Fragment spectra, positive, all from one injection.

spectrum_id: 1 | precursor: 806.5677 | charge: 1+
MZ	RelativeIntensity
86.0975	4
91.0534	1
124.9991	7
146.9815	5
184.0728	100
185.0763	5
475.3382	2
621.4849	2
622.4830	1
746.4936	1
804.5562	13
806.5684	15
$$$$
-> Likely formula C46H80NO8P ([M+H]+, ion C46H81NO8P+). Class: Glycerophospholipids. (p = 0.93). tR 9.9 min.
Peak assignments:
124.9991 C2H6O4P+
184.0728 C5H15NO4P+
806.5684 C46H81NO8P+ (precursor)

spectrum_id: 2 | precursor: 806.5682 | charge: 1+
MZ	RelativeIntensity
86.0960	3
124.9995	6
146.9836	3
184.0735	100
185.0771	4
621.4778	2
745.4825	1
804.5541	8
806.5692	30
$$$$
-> Likely formula C46H80NO8P ([M+H]+, ion C46H81NO8P+). Class: Glycerophospholipids. (p = 0.94). tR 10.0 min.
Peak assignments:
124.9995 C2H6O4P+
184.0735 C5H15NO4P+
806.5692 C46H81NO8P+ (precursor)

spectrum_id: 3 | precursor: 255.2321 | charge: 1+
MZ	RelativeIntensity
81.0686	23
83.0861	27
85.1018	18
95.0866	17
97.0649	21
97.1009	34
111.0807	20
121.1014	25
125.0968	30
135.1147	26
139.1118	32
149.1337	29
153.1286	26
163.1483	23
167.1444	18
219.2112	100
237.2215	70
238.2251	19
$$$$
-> Ion formula C16H31O2+; adduct and structure open. (p = 1.00). tR 9.8 min.
Peak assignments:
83.0861 C6H11+
85.1018 C6H13+
97.0649 C6H9O+
97.1009 C7H13+
111.0807 C7H11O+
121.1014 C9H13+
125.0968 C8H13O+
139.1118 C9H15O+
219.2112 C16H27+ loss of 2 H2O
237.2215 C16H29O+ loss of H2O

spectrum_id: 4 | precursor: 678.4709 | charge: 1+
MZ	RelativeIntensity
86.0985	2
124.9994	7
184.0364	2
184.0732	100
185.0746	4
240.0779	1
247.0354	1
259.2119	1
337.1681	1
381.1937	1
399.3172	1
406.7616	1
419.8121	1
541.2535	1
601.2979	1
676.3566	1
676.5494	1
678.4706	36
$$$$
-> Ion formula C35H69NO9P+; adduct and structure open. (p = 0.98). tR 10.2 min.
Peak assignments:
124.9994 C2H6O4P+
184.0732 C5H15NO4P+
678.4706 C35H69NO9P+ (precursor)

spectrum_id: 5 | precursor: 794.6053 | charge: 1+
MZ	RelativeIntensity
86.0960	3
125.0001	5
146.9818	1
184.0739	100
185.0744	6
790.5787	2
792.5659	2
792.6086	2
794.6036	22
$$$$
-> Lipid: PC O-38:5 (C46H84NO7P, [M+H]+). tR 9.6 min.
Peak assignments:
125.0001 C2H6O4P+
184.0739 C5H15NO4P+
794.6036 C46H85NO7P+ (precursor)

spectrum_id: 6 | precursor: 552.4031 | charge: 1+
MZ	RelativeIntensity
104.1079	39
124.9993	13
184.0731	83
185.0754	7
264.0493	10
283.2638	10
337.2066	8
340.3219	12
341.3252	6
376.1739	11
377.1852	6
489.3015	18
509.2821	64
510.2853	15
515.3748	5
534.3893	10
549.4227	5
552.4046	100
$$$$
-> lysophosphatidylcholine; LPC 20:0; C28H58NO7P; [M+H]+. Branching and the place of the chain on the backbone are not determined. tR 9.7 min.
Peak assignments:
104.1079 C5H14NO+
124.9993 C2H6O4P+
184.0731 C5H15NO4P+
283.2638 C18H35O2+
340.3219 C21H42NO2+
552.4046 C28H59NO7P+ (precursor)

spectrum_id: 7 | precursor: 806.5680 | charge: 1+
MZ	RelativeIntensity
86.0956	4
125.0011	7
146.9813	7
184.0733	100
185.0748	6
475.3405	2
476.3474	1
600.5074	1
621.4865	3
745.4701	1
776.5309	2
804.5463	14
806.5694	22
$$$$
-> Likely formula C46H80NO8P ([M+H]+, ion C46H81NO8P+). (p = 0.94). tR 9.9 min.
Peak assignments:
86.0956 C5H12N+
184.0733 C5H15NO4P+
806.5694 C46H81NO8P+ (precursor)

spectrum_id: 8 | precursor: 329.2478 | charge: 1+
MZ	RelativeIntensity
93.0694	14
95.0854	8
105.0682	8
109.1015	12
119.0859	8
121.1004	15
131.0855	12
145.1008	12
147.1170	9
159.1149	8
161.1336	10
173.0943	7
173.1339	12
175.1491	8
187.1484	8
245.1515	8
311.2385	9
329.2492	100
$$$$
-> Ion formula C22H33O2+; adduct and structure open. (p = 1.00). tR 9.9 min.
Peak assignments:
93.0694 C7H9+
95.0854 C7H11+
109.1015 C8H13+
119.0859 C9H11+
121.1004 C9H13+
131.0855 C10H11+
145.1008 C11H13+
147.1170 C11H15+
175.1491 C13H19+
187.1484 C14H19+
329.2492 C22H33O2+ (precursor)

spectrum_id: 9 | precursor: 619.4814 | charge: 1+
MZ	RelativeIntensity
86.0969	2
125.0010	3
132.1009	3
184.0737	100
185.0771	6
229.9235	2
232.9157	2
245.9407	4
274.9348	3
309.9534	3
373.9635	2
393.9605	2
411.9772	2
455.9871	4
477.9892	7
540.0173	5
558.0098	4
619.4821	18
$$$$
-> SM 28:1;O2, C33H67N2O6P, [M+H]+; sphingomyelin by its class-specific fragments. Sum composition; the individual chains are not resolved. tR 9.6 min.
Peak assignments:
184.0737 C5H15NO4P+
619.4821 C33H68N2O6P+ (precursor)

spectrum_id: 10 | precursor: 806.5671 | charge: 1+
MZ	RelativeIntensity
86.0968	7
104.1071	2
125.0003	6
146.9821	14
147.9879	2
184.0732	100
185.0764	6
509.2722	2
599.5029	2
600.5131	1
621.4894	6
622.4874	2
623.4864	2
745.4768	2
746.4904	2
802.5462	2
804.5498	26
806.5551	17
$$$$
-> Likely formula C46H80NO8P ([M+H]+, ion C46H81NO8P+). Class: Glycerophospholipids. (p = 0.93). tR 9.7 min.
Peak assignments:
86.0968 C5H12N+
125.0003 C2H6O4P+
184.0732 C5H15NO4P+
621.4894 C41H65O4+

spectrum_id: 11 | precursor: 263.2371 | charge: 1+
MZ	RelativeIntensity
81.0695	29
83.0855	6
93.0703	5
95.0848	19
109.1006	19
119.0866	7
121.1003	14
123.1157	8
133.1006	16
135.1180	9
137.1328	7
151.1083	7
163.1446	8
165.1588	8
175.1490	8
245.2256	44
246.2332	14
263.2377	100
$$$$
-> Ion formula C18H31O+; adduct and structure open. Class: Fatty Acyls. May be an in-source fragment. (p = 1.00). tR 10.1 min.
Peak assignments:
81.0695 C6H9+
83.0855 C6H11+
93.0703 C7H9+
95.0848 C7H11+
109.1006 C8H13+
121.1003 C9H13+
133.1006 C10H13+
137.1328 C10H17+
175.1490 C13H19+ loss of C5H12O
245.2256 C18H29+ loss of H2O
246.2332 C18H30+•
263.2377 C18H31O+ (precursor)

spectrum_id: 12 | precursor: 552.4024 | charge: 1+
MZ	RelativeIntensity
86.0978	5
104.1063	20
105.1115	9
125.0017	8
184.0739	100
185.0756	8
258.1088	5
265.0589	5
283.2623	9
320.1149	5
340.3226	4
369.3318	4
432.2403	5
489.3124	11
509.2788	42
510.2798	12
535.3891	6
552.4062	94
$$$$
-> LPC 20:0, C28H58NO7P, [M+H]+; lysophosphatidylcholine by its class-specific fragments. Branching and the place of the chain on the backbone are not determined. tR 9.6 min.
Peak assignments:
104.1063 C5H14NO+
184.0739 C5H15NO4P+
283.2623 C18H35O2+
340.3226 C21H42NO2+
552.4062 C28H59NO7P+ (precursor)

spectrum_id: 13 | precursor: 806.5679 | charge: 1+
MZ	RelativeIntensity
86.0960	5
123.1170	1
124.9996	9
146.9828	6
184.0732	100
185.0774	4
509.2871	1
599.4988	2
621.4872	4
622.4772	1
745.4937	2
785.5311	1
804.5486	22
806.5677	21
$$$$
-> Likely formula C46H80NO8P ([M+H]+, ion C46H81NO8P+). Class: Glycerophospholipids. (p = 0.93). tR 9.8 min.
Peak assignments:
86.0960 C5H12N+
124.9996 C2H6O4P+
184.0732 C5H15NO4P+
806.5677 C46H81NO8P+ (precursor)

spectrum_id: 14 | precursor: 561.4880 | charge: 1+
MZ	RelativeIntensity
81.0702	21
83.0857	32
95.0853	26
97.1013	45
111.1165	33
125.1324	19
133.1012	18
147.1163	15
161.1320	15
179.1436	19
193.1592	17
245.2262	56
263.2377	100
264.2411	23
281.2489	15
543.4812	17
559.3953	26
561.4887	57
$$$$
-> Ion formula C36H65O4+; adduct and structure open. (p = 1.00). tR 10.1 min.
Peak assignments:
81.0702 C6H9+
83.0857 C6H11+
95.0853 C7H11+
97.1013 C7H13+
111.1165 C8H15+
125.1324 C9H17+
133.1012 C10H13+
147.1163 C11H15+
161.1320 C12H17+
179.1436 C12H19O+
193.1592 C13H21O+
245.2262 C18H29+
263.2377 C18H31O+
561.4887 C36H65O4+ (precursor)

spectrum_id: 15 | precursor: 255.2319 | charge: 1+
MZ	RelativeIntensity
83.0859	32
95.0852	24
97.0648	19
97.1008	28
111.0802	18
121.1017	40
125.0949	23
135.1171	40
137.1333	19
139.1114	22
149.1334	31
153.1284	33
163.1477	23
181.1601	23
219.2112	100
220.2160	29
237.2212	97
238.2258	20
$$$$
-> Ion formula C16H31O2+; adduct and structure open. (p = 1.00). tR 9.8 min.
Peak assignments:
83.0859 C6H11+
95.0852 C7H11+
97.0648 C6H9O+
97.1008 C7H13+
111.0802 C7H11O+
121.1017 C9H13+
135.1171 C10H15+
137.1333 C10H17+
139.1114 C9H15O+
219.2112 C16H27+ loss of 2 H2O
237.2212 C16H29O+ loss of H2O

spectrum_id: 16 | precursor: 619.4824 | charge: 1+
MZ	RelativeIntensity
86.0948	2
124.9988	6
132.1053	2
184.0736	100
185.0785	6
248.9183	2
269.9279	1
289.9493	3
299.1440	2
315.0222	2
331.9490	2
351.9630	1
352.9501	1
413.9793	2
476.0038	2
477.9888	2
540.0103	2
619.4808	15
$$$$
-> Lipid: SM 28:1;O2 (C33H67N2O6P, [M+H]+). tR 9.7 min.
Peak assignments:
184.0736 C5H15NO4P+
619.4808 C33H68N2O6P+ (precursor)

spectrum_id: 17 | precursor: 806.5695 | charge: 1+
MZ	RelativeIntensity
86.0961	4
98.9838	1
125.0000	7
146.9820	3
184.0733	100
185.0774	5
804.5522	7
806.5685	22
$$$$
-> Likely formula C46H80NO8P ([M+H]+, ion C46H81NO8P+). (p = 0.93). tR 10.0 min.
Peak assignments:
125.0000 C2H6O4P+
184.0733 C5H15NO4P+
806.5685 C46H81NO8P+ (precursor)

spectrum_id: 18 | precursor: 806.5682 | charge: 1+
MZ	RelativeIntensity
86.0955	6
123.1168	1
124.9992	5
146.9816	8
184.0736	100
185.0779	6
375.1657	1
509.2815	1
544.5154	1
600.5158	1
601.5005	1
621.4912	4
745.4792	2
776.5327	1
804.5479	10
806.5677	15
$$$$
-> Likely formula C46H80NO8P ([M+H]+, ion C46H81NO8P+). (p = 0.94). tR 9.7 min.
Peak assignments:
86.0955 C5H12N+
124.9992 C2H6O4P+
184.0736 C5H15NO4P+
806.5677 C46H81NO8P+ (precursor)

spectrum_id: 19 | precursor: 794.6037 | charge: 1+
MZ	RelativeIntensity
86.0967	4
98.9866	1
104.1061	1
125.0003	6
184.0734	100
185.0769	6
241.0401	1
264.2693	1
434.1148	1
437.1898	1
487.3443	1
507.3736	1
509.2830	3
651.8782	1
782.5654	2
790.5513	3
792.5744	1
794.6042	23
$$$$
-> Level 3: PC O-38:5 | C46H84NO7P | [M+H]+. Only the total of carbons and double bonds is known. tR 9.6 min.
Peak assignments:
86.0967 C5H12N+
125.0003 C2H6O4P+
184.0734 C5H15NO4P+
794.6042 C46H85NO7P+ (precursor)

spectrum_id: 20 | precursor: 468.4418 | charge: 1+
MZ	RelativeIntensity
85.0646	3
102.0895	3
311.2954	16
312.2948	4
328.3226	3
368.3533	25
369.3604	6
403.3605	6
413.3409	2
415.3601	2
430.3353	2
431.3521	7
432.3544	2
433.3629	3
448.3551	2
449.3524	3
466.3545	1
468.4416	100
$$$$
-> Ion formula C29H58NO3+; adduct and structure open. (p = 0.91). tR 9.6 min.
Peak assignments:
85.0646 C5H9O+
311.2954 C20H39O2+
368.3533 C23H46NO2+
468.4416 C29H58NO3+ (precursor)
Structure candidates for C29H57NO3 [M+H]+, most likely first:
14% CCCCCCCCCCCCCCCCCC(=O)OCCN1C(C)(C)CC(O)CC1(C)C
4% CCCCCCCCCCCCCCCCCCOC(=O)CN1C(C)(C)CC(O)CC1(C)C
82% not listed

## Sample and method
Sample origin: Homo sapiens
MS platform: maXis 4G
Preparation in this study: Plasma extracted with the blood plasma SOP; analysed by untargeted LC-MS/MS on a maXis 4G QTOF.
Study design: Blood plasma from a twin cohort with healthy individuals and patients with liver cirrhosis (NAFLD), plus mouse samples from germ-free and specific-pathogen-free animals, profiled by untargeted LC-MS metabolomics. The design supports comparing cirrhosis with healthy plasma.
Clinical group: healthy
Material: blood plasma
Study: Nobel twin study blood plasma
